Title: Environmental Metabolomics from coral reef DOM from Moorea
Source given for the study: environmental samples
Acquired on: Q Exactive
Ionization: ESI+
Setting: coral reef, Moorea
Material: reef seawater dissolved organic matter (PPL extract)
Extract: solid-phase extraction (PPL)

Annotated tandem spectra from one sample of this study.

Spectrum(title=1, precursorCharge="1+", rtS=407, selectedIonMz=212.1647, mzs=[79.0544,81.0701,83.0857,93.0700,95.0856,97.0649,107.0856,121.1012,133.1012,135.1169,149.1326,159.1169,177.1276,195.1380], intensities=[225,841,176,665,214,190,353,253,208,259,999,463,248,361], ion=["C6H7+","C6H9+","C6H11+","C7H9+","C7H11+","C6H9O+","C8H11+","C9H13+ (C3H9NO2 lost)","C10H13+ (C2H9NO2 lost)","C10H15+ (C2H7NO2 lost)","C11H17+ (CH5NO2 lost)","C12H15+ (2 H2O + NH3 lost)","C12H17O+ (H2O + NH3 lost)","C12H19O2+ (NH3 lost)"])
-> Ion formula C12H22NO2+; adduct and structure open.

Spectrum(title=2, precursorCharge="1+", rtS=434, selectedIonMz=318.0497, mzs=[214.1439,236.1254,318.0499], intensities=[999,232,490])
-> No confident match or formula.

Spectrum(title=3, precursorCharge="1+", rtS=440, selectedIonMz=226.1805, mzs=[81.0700,83.0857,84.9598,95.0856,97.1012,107.0856,121.1013,143.9968,162.0074,163.1482,173.1327,180.1748,181.1588,226.1804], intensities=[292,261,240,290,182,223,199,119,380,387,128,802,124,999], ion=["C6H9+","C6H11+","","C7H11+","C7H13+","C8H11+","C9H13+","","","C12H19+ (CH5NO2 lost)","C13H17+ (2 H2O + NH3 lost)","C12H22N+ (CH2O2 lost)","C12H21O+ (CH3NO lost)","C13H24NO2+ (precursor)"])
-> Ion formula C13H24NO2+; adduct and structure open.
Chance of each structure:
  0.07 13-amino-13-oxotridecanoic acid, NC(=O)CCCCCCCCCCCC(=O)O as [M+H-H2O]+ (in silico)
  0.04 12-cyanododecanoic acid, N#CCCCCCCCCCCCC(=O)O as [M+H]+
  0.89 something else

Spectrum(title=4, precursorCharge="1+", rtS=441, selectedIonMz=244.1908, mzs=[81.0701,83.0857,95.0855,97.1012,107.0856,121.1012,163.1482,173.1326,180.1748,181.1587,198.1853,208.1696,226.1804], intensities=[80,75,64,50,63,57,149,48,291,60,50,55,999], ion=["C6H9+","C6H11+","C7H11+","C7H13+","C8H11+","C9H13+","C12H19+ (CH7NO3 lost)","C13H17+ (H9NO3 lost)","C12H22N+ (CH2O2 + H2O lost)","C12H21O+ (CH5NO2 lost)","C12H24NO+ (CH2O2 lost)","C13H22NO+ (2 H2O lost)","C13H24NO2+ (H2O lost)"])
-> Likely formula C13H25NO3 ([M+H]+, ion C13H26NO3+). Class: Fatty Acyls.
Chance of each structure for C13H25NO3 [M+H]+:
  0.21 13-amino-13-oxotridecanoic acid, NC(=O)CCCCCCCCCCCC(=O)O (in silico)
  0.79 something else

Spectrum(title=5, precursorCharge="1+", rtS=445, selectedIonMz=198.1489, mzs=[79.0544,81.0700,93.0699,95.0855,97.0646,100.0757,107.0856,111.1167,133.9676,135.1169,151.9785,152.1438,153.1275,198.1487], intensities=[130,147,186,119,199,128,254,132,290,706,183,646,397,999], ion=["C6H7+","C6H9+","C7H9+","C7H11+","C6H9O+","C5H10NO+ (C6H10O lost)","C8H11+ (C3H9NO2 lost)","C8H15+ (C3H5NO2 lost)","","C10H15+ (CH5NO2 lost)","","C10H18N+ (CH2O2 lost)","C10H17O+ (CH3NO lost)","C11H20NO2+ (precursor)"])
-> Ion formula C11H20NO2+; adduct and structure open.

Spectrum(title=6, precursorCharge="1+", rtS=459, selectedIonMz=200.1646, mzs=[81.0700,85.0649,91.0542,95.0856,99.0806,105.0699,119.0856,121.1011,123.1168,128.9509,146.9613,147.1169,165.1275,183.1382], intensities=[999,501,89,998,99,134,175,140,163,166,157,587,430,194], ion=["C6H9+","C5H9O+","C7H7+","C7H11+","C6H11O+","C8H9+ (C3H13NO2 lost)","C9H11+ (C2H11NO2 lost)","C9H13+ (C2H9NO2 lost)","C9H15+ (C2H7NO2 lost)","","","C11H15+ (2 H2O + NH3 lost)","C11H17O+ (H2O + NH3 lost)","C11H19O2+ (NH3 lost)"])
-> Ion formula C11H22NO2+; adduct and structure open.

Spectrum(title=7, precursorCharge="1+", rtS=488, selectedIonMz=228.1961, mzs=[81.0701,83.0857,93.0700,95.0856,97.1013,109.1012,111.0805,119.0856,133.1012,147.1169,151.1482,175.1483,193.1588,228.1965], intensities=[427,367,117,999,273,631,100,177,215,128,122,724,287,139], ion=["C6H9+","C6H11+","C7H9+","C7H11+","C7H13+","C8H13+","C7H11O+","C9H11+","C10H13+ (C3H13NO2 lost)","C11H15+ (C2H11NO2 lost)","C11H19+ (C2H7NO2 lost)","C13H19+ (2 H2O + NH3 lost)","C13H21O+ (H2O + NH3 lost)","C13H26NO2+ (precursor)"])
-> Ion formula C13H26NO2+; adduct and structure open.

Spectrum(title=8, precursorCharge="1+", rtS=495, selectedIonMz=244.1908, mzs=[81.0700,83.0857,93.0699,97.0648,107.0855,111.0805,121.1012,149.1325,159.1169,166.1591,167.1431,184.1696,194.1538,212.1646], intensities=[72,80,68,41,56,44,45,294,52,216,140,50,42,999], ion=["C6H9+","C6H11+","C7H9+","C6H9O+","C8H11+","C7H11O+","C9H13+","C11H17+ (C2H9NO3 lost)","C12H15+ (CH11NO3 lost)","C11H20N+ (C2H6O3 lost)","C11H19O+ (C2H7NO2 lost)","C11H22NO+ (C2H4O2 lost)","C12H20NO+ (CH6O2 lost)","C12H22NO2+ (CH4O lost)"])
-> Likely formula C13H25NO3 ([M+H]+, ion C13H26NO3+). Class: Fatty Acyls.

Spectrum(title=9, precursorCharge="1+", rtS=496, selectedIonMz=212.1647, mzs=[81.0701,83.0857,88.9527,93.0699,95.0855,97.0648,107.0855,121.1013,147.9896,149.1326,166.1591,167.1433,184.1693,212.1646], intensities=[208,297,297,205,92,91,198,114,127,505,690,194,97,999], ion=["C6H9+","C6H11+","","C7H9+","C7H11+","C6H9O+","C8H11+","C9H13+ (C3H9NO2 lost)","","C11H17+ (CH5NO2 lost)","C11H20N+ (CH2O2 lost)","C11H19O+ (CH3NO lost)","C11H22NO+ (CO lost)","C12H22NO2+ (precursor)"])
-> Ion formula C12H22NO2+; adduct and structure open.

Spectrum(title=10, precursorCharge="1+", rtS=506, selectedIonMz=255.1592, mzs=[95.0855,109.1012,125.0962,135.0803,137.0964,139.0754,149.1327,151.1483,167.1431,191.1429,195.1380,255.1596], intensities=[50,152,43,42,58,125,119,115,90,42,999,100], ion=["C7H11+","C8H13+","C8H13O+","C9H11O+","C9H13O+","C8H11O2+","C11H17+","C11H19+","C11H19O+ (C3H4O3 lost)","C13H19O+ (CH2O2 + H2O lost)","C12H19O2+ (C2H4O2 lost)","C14H23O4+ (precursor)"])
-> Ion formula C14H23O4+; adduct and structure open.

Spectrum(title=11, precursorCharge="1+", rtS=544, selectedIonMz=258.2065, mzs=[81.0701,83.0857,95.0856,97.1012,107.0856,121.1013,163.1482,173.1327,180.1748,181.1588,208.1696,226.1804], intensities=[103,79,84,59,76,59,224,82,235,98,51,999], ion=["C6H9+","C6H11+","C7H11+","C7H13+","C8H11+","C9H13+","C12H19+ (C2H9NO3 lost)","C13H17+ (CH11NO3 lost)","C12H22N+ (C2H6O3 lost)","C12H21O+ (C2H7NO2 lost)","C13H22NO+ (CH6O2 lost)","C13H24NO2+ (CH4O lost)"])
-> Likely formula C14H27NO3 ([M+H]+, ion C14H28NO3+). Class: Fatty Acyls.
Chance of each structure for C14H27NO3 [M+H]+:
  0.09 COC(=O)CCCCCCCCCCCC(N)=O (in silico)
  0.03 14-amino-14-oxotetradecanoic acid, NC(=O)CCCCCCCCCCCCC(=O)O (in silico)
  0.88 something else

Spectrum(title=12, precursorCharge="1+", rtS=559, selectedIonMz=228.1961, mzs=[81.0700,83.0857,93.0699,95.0855,97.1012,109.1012,111.0804,119.0855,133.1012,147.1168,151.1481,175.1482,193.1587,228.1959], intensities=[430,377,124,999,282,642,110,181,215,132,111,710,281,111], ion=["C6H9+","C6H11+","C7H9+","C7H11+","C7H13+","C8H13+","C7H11O+","C9H11+","C10H13+ (C3H13NO2 lost)","C11H15+ (C2H11NO2 lost)","C11H19+ (C2H7NO2 lost)","C13H19+ (2 H2O + NH3 lost)","C13H21O+ (H2O + NH3 lost)","C13H26NO2+ (precursor)"])
-> Ion formula C13H26NO2+; adduct and structure open. Class: Fatty Acyls.

Spectrum(title=13, precursorCharge="1+", rtS=560, selectedIonMz=193.1600, mzs=[81.0701,91.0543,93.0699,95.0857,105.0700,107.0855,109.1011,119.0859,129.0202,133.1015,135.1170,147.1169,175.1483,193.1586], intensities=[234,138,210,383,179,194,258,307,121,358,122,156,812,999], ion=["C6H9+","C7H7+","C7H9+","C7H11+ (C6H10O lost)","C8H9+ (C5H12O lost)","C8H11+ (C5H10O lost)","C8H13+ (C5H8O lost)","C9H11+ (C4H10O lost)","","C10H13+ (C3H8O lost)","C10H15+ (C3H6O lost)","C11H15+ (C2H6O lost)","C13H19+ (H2O lost)","C13H21O+ (precursor)"])
-> Ion formula C13H21O+; adduct and structure open.

Spectrum(title=14, precursorCharge="1+", rtS=561, selectedIonMz=211.1694, mzs=[80.9480,81.0701,83.0859,93.0700,95.0855,97.1011,105.0698,107.0854,109.1014,119.0858,133.1010,147.1171,175.1484,193.1587], intensities=[358,489,316,284,999,239,220,174,573,293,327,250,626,229], ion=["","C6H9+","C6H11+","C7H9+","C7H11+","C7H13+","C8H9+","C8H11+","C8H13+","","C10H13+ (C3H10O2 lost)","C11H15+ (C2H8O2 lost)","C13H19+ (2 H2O lost)","C13H21O+ (H2O lost)"])
-> Ion formula C13H23O2+; adduct and structure open.

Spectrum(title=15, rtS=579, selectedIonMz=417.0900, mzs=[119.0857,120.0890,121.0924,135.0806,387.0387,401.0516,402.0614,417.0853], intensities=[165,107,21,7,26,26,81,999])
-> Not annotated.

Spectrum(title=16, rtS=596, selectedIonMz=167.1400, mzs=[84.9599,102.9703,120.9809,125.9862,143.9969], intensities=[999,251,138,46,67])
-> Unassigned.

Spectrum(title=17, precursorCharge="1+", rtS=601, selectedIonMz=277.1798, mzs=[147.0442,165.0548,203.1066,221.1175,259.1693], intensities=[692,999,191,506,60], ion=["C9H7O2+","C9H9O3+","C13H15O2+ (C4H10O lost)","C13H17O3+ (C4H8 lost)","C17H23O2+ (H2O lost)"])
-> Ion formula C17H25O3+; adduct and structure open. Class: Cinnamic acids and derivatives.

Spectrum(title=18, precursorCharge="1+", rtS=605, selectedIonMz=280.2635, mzs=[81.0701,83.0858,95.0856,97.1013,109.1013,119.0857,121.1013,123.1169,133.1014,147.1169,161.1327,245.2266,263.2371,280.2634], intensities=[886,489,999,395,675,251,310,333,370,300,265,752,683,487], ion=["C6H9+","C6H11+","C7H11+","C7H13+","C8H13+","C9H11+","C9H13+","C9H15+","C10H13+","C11H15+","","C18H29+ (H2O + NH3 lost)","C18H31O+ (NH3 lost)","C18H34NO+ (precursor)"])
-> Ion formula C18H34NO+; adduct and structure open. Class: Fatty Acyls.

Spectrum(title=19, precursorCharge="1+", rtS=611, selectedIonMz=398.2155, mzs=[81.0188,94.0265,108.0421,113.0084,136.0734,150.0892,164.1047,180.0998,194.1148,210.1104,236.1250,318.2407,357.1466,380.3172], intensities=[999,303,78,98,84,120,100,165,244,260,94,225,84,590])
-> Unassigned.

Spectrum(title=20, precursorCharge="1+", rtS=614, selectedIonMz=296.2584, mzs=[81.0701,93.0700,95.0856,107.0856,109.1013,121.1013,123.1169,135.1169,141.1275,149.1326,243.2110,261.2214,278.2478,279.2319], intensities=[979,327,999,293,732,508,492,375,294,265,454,784,252,704], ion=["C6H9+","C7H9+","C7H11+","C8H11+","C8H13+","C9H13+","C9H15+","C10H15+","C9H17O+","C11H17+","C18H27+ (2 H2O + NH3 lost)","C18H29O+ (H2O + NH3 lost)","C18H32NO+ (H2O lost)","C18H31O2+ (NH3 lost)"])
-> Ion formula C18H34NO2+; adduct and structure open.
